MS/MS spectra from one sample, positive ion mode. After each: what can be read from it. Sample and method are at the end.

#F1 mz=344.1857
**big peaks, 50-100%** 148.112 [C10H14N+] 344.185 [precursor]
**mid-size peaks, 10-50%** 74.097 [C4H12N+]
**small peaks, 0-10%** 57.070 242.139 243.102 309.097 326.176
Assignment: Ion formula C20H26NO4+; adduct and structure open. tR 189 s.

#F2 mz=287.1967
**big peaks, 50-100%** 100.113 [C6H14N+] 142.123 [C8H16NO+]
**mid-size peaks, 10-50%** 72.045 [C3H6NO+] 159.150 [C8H19N2O+] 210.149 [C12H20NO2+ (C2H7NO2 lost)] 228.159 [C12H22NO3+ (C2H5NO lost)] 269.186 [C14H25N2O3+ (H2O lost)]
**small peaks, 0-10%** 55.055 [C4H7+] 60.045 [C2H6NO+] 74.097 [C4H12N+] 83.050 83.086 [C6H11+] 100.076 101.060 111.044 121.065 128.071 143.086 155.085 157.101 169.100 171.080 171.117 182.154 [C11H20NO+] 185.095 187.111 195.081 195.118 197.135 199.112 213.090 213.127 227.106 241.085 241.123 241.192
Assignment: Ion C14H27N2O4+, likely [M+H]+ of C14H26N2O4; structure open. Likely class: Fatty Acyls. tR 194 s.
Candidates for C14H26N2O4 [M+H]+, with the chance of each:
CC(=O)NCCCCCCNC(=O)CCCCC(=O)O (in silico) (20%)
other (80%)

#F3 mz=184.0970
**big peaks, 50-100%** 124.076 [C7H10NO+ (C2H4O2 lost)]
**mid-size peaks, 10-50%** 138.091 [C8H12NO+ (CH2O2 lost)] 166.086 [C9H12NO2+ (H2O lost)] 184.097 [precursor]
**small peaks, 0-10%** 95.086 96.081 110.060 [C6H8NO+ (C3H6O2 lost)] 110.097 121.065 122.096
Assignment: Ion C9H14NO3+, likely [M+H]+ of C9H13NO3; structure open. tR 195 s.
Candidates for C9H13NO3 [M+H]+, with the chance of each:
CC1(C)OC(=O)C2C(=O)NCCC21 (7%)
O=C(O)CC12CCCN1C(=O)CC2 (in silico) (4%)
other (89%)

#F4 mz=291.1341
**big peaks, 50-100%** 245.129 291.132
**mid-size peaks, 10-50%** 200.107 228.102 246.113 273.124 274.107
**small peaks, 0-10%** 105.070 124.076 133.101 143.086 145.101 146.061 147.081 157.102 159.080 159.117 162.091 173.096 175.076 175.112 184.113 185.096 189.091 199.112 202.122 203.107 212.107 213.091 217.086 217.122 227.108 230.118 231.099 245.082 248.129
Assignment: No confident match or formula. tR 196 s.

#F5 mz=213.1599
**big peaks, 50-100%** 168.138 [C10H18NO+ (CH3NO lost)] 196.133 [C11H18NO2+ (NH3 lost)]
**mid-size peaks, 10-50%** 69.071 [C5H9+] 70.066 [C4H8N+] 86.097 [C5H12N+] 100.076 [C5H10NO+] 111.044 [C6H7O2+] 128.071 [C6H10NO2+ (C5H11N lost)]
**small peaks, 0-10%** 55.055 57.071 71.086 82.066 83.050 83.930 93.070 97.065 107.086 109.065 112.076 [C6H10NO+] 125.060 129.070 140.071 [C7H10NO2+ (C4H11N lost)] 142.078 149.940 150.127 153.055 157.101 167.070 167.086 169.102 178.122 185.096 213.161 [precursor]
Assignment: Ion formula C11H21N2O2+; adduct and structure open. tR 197 s.

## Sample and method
Source given for the study: environmental samples
Acquired on: Q Exactive
Study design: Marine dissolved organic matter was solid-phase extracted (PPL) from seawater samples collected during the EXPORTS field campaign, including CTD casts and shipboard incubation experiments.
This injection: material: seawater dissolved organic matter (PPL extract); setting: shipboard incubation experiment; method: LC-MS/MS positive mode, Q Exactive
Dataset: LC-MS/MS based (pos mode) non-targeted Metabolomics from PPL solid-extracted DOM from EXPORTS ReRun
Keywords: dom, EXPORTS, Marine Metabolomics
